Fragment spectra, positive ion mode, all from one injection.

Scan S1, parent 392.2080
Mz:149.023 rel_int:3.2
Mz:150.027 rel_int:1.6
Mz:154.122 rel_int:3.9
Mz:170.096 rel_int:4.7 ion:C12H12N+
Mz:171.149 rel_int:6.0 ion:C9H19N2O+
Mz:204.057 rel_int:2.1
Mz:206.073 rel_int:10.0 ion:C12H13ClN+
Mz:221.084 rel_int:4.9 ion:C12H14ClN2+
Mz:222.052 rel_int:5.3
Mz:222.066 rel_int:5.8
Mz:249.060 rel_int:2.9
Mz:253.190 rel_int:1.4
Mz:265.109 rel_int:1.4
Mz:337.023 rel_int:6.1
Mz:357.176 rel_int:2.7
Mz:362.207 rel_int:1.3
Mz:374.199 rel_int:100.0 ion:C21H29ClN3O+
Mz:375.163 rel_int:13.1
Call: Ion formula C21H31ClN3O2+; adduct and structure open. It comes off at 369 s.

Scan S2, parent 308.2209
Mz:99.080 rel_int:1.2
Mz:137.096 rel_int:1.5
Mz:151.112 rel_int:1.0
Mz:153.091 rel_int:1.2
Mz:163.112 rel_int:1.7
Mz:165.091 rel_int:1.9
Mz:170.118 rel_int:2.0
Mz:175.111 rel_int:1.9
Mz:179.106 rel_int:2.5 ion:C11H15O2+
Mz:189.127 rel_int:1.6
Mz:193.122 rel_int:7.3 ion:C12H17O2+
Mz:207.138 rel_int:3.9 ion:C13H19O2+
Mz:245.190 rel_int:6.3 ion:C17H25O+
Mz:255.175 rel_int:1.6
Mz:261.123 rel_int:1.8
Mz:263.201 rel_int:4.5 ion:C17H27O2+
Mz:273.185 rel_int:11.4 ion:C18H25O2+
Mz:278.150 rel_int:2.8
Mz:289.228 rel_int:1.8
Mz:290.211 rel_int:12.5 ion:C18H28NO2+
Mz:291.195 rel_int:53.0 ion:C18H27O3+
Mz:308.221 rel_int:100.0 ion:C18H30NO3+ (precursor)
Call: Ion formula C18H30NO3+; adduct and structure open. It comes off at 387 s.

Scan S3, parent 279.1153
Mz:116.016 rel_int:11.4 ion:C4H6NOS+
Mz:116.071 rel_int:1.5 ion:C5H10NO2+
Mz:117.020 rel_int:1.9
Mz:132.081 rel_int:0.9
Mz:148.043 rel_int:27.9 ion:C5H10NO2S+
Mz:149.046 rel_int:5.7
Mz:162.091 rel_int:1.0
Mz:247.090 rel_int:1.7 ion:C13H15N2OS+
Mz:248.093 rel_int:0.8
Mz:279.116 rel_int:100.0 ion:C14H19N2O2S+ (precursor)
Call: Level 4: C14H19N2O2S+. It comes off at 447 s.

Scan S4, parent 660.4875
Mz:91.110 rel_int:1.2
Mz:97.065 rel_int:3.5
Mz:99.080 rel_int:3.6
Mz:101.060 rel_int:3.3
Mz:101.096 rel_int:2.7
Mz:103.075 rel_int:5.1 ion:C5H11O2+
Mz:115.075 rel_int:23.6 ion:C6H11O2+
Mz:117.091 rel_int:100.0 ion:C6H13O2+
Mz:133.086 rel_int:1.9
Mz:157.122 rel_int:2.4
Mz:161.117 rel_int:2.0
Mz:175.133 rel_int:31.2 ion:C9H19O3+
Mz:219.158 rel_int:1.3
Mz:233.174 rel_int:7.3 ion:C12H25O4+
Mz:291.219 rel_int:1.6
Mz:369.184 rel_int:2.7
Mz:371.120 rel_int:1.3
Mz:378.068 rel_int:1.5
Mz:602.070 rel_int:1.1
Mz:602.129 rel_int:1.1
Mz:617.372 rel_int:1.1
Mz:629.300 rel_int:1.3
Call: C32H70NO12+; most likely C32H66O12 as [M+NH4]+. No structure assigned. It comes off at 484 s.
Candidates for C32H66O12 [M+NH4]+, with the chance of each: CC(O)COC(C)COC(C)COC(C)COC(C)COC(C)COC(C)COC(C)COC(C)COC(C)COCCO (in silico): 0.08; CC(CO)OCC(C)OCC(C)OCC(C)OCC(C)OCC(C)OCC(C)OCC(C)OCC(C)OCC(C)OCCO (in silico): 0.06; CCOCC(O)COC(C)COC(C)COC(C)COC(C)COC(C)COC(C)COC(C)COC(C)COC(C)CO: 0.04; something else: 0.82

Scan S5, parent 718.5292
Mz:97.065 rel_int:9.7 ion:C6H9O+
Mz:99.081 rel_int:8.6 ion:C6H11O+
Mz:101.060 rel_int:4.5 ion:C5H9O2+
Mz:103.075 rel_int:6.3 ion:C5H11O2+
Mz:115.075 rel_int:27.9 ion:C6H11O2+
Mz:117.091 rel_int:100.0 ion:C6H13O2+
Mz:124.936 rel_int:2.7
Mz:145.045 rel_int:2.2
Mz:169.830 rel_int:2.1
Mz:175.133 rel_int:17.8 ion:C9H19O3+
Mz:181.217 rel_int:2.0
Mz:184.074 rel_int:4.0
Mz:198.811 rel_int:2.2
Mz:241.735 rel_int:2.4
Mz:332.223 rel_int:3.3
Mz:378.364 rel_int:2.2
Mz:396.006 rel_int:2.2
Mz:409.174 rel_int:4.7
Mz:463.220 rel_int:3.0
Mz:525.423 rel_int:2.2
Mz:586.286 rel_int:2.1
Call: C35H76NO13+; most likely C35H72O13 as [M+NH4]+. No structure assigned. It comes off at 535 s.
Candidates for C35H72O13 [M+NH4]+, with the chance of each: CC(O)COC(C)COC(C)COC(C)COC(C)COC(C)COC(C)COC(C)COC(C)COC(C)COC(C)COCCO (in silico): 0.12; CC(CO)OCC(C)OCC(C)OCC(C)OCC(C)OCC(C)OCC(C)OCC(C)OCC(C)OCC(C)OCC(C)OCCO (in silico): 0.04; something else: 0.84

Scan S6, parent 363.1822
Mz:166.042 rel_int:1.6
Mz:178.042 rel_int:1.2
Mz:204.057 rel_int:1.4
Mz:206.073 rel_int:1.9
Mz:231.068 rel_int:1.3
Mz:232.076 rel_int:1.5
Mz:233.084 rel_int:1.0
Mz:245.084 rel_int:4.0
Mz:246.068 rel_int:2.0
Mz:249.078 rel_int:32.3 ion:C13H14ClN2O+
Mz:262.086 rel_int:1.6
Mz:263.094 rel_int:4.5 ion:C14H16ClN2O+
Mz:264.078 rel_int:1.1
Mz:275.095 rel_int:1.5
Mz:277.109 rel_int:1.6
Mz:301.146 rel_int:1.9
Mz:327.161 rel_int:1.2
Mz:345.172 rel_int:100.0 ion:C20H26ClN2O+
Mz:346.155 rel_int:1.0
Mz:363.184 rel_int:18.9 ion:C20H28ClN2O2+ (precursor)
Call: Ion formula C20H28ClN2O2+; adduct and structure open. It comes off at 547 s.

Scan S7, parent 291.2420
Mz:94.065 rel_int:1.6
Mz:95.086 rel_int:1.8
Mz:123.080 rel_int:3.0 ion:C8H11O+
Mz:140.107 rel_int:5.0 ion:C8H14NO+
Mz:152.143 rel_int:4.1 ion:C10H18N+
Mz:162.128 rel_int:1.4
Mz:164.143 rel_int:19.6 ion:C11H18N+
Mz:176.143 rel_int:3.1 ion:C12H18N+
Mz:178.123 rel_int:3.5 ion:C11H16NO+
Mz:178.159 rel_int:1.5
Mz:190.122 rel_int:2.3
Mz:190.159 rel_int:1.2
Mz:192.138 rel_int:4.3 ion:C12H18NO+
Mz:206.073 rel_int:1.9
Mz:207.149 rel_int:4.2 ion:C12H19N2O+
Mz:208.089 rel_int:3.3
Mz:246.221 rel_int:8.9 ion:C17H28N+
Mz:249.185 rel_int:1.3
Mz:256.206 rel_int:5.3 ion:C18H26N+
Mz:274.136 rel_int:3.2
Mz:274.216 rel_int:61.0 ion:C18H28NO+
Mz:291.243 rel_int:100.0 ion:C18H31N2O+ (precursor)
Call: Ion formula C18H31N2O+; adduct and structure open. It comes off at 701 s.

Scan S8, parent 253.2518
Mz:95.086 rel_int:42.2 ion:C7H11+
Mz:97.101 rel_int:21.4 ion:C7H13+
Mz:99.080 rel_int:2.6
Mz:108.926 rel_int:2.7
Mz:109.101 rel_int:41.3 ion:C8H13+
Mz:111.117 rel_int:9.6 ion:C8H15+
Mz:116.968 rel_int:2.6
Mz:123.117 rel_int:79.6 ion:C9H15+
Mz:127.112 rel_int:2.2
Mz:137.132 rel_int:11.1 ion:C10H17+
Mz:141.127 rel_int:100.0 ion:C9H17O+
Mz:151.148 rel_int:5.7 ion:C11H19+
Mz:155.143 rel_int:3.1
Mz:165.164 rel_int:4.3 ion:C12H21+
Mz:168.984 rel_int:2.7
Mz:169.159 rel_int:10.3 ion:C11H21O+
Mz:179.179 rel_int:2.0
Mz:183.174 rel_int:3.0
Mz:235.205 rel_int:2.7
Mz:235.242 rel_int:19.3 ion:C17H31+
Mz:236.238 rel_int:3.0
Mz:253.251 rel_int:42.3 ion:C17H33O+ (precursor)
Call: Ion formula C17H33O+; adduct and structure open. It comes off at 887 s.

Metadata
Organism or sample type: Mus musculus
MS platform: LTQ Orbitrap Velos
This injection: material: brain cortex; strain: C57BL/6J; extract: MPLEx chloroform/methanol, lipid phase; method: LC-MS/MS lipidomics, positive mode, C18 150 mm; time: 6 days; treatment: West Nile virus E218A mutant
Study: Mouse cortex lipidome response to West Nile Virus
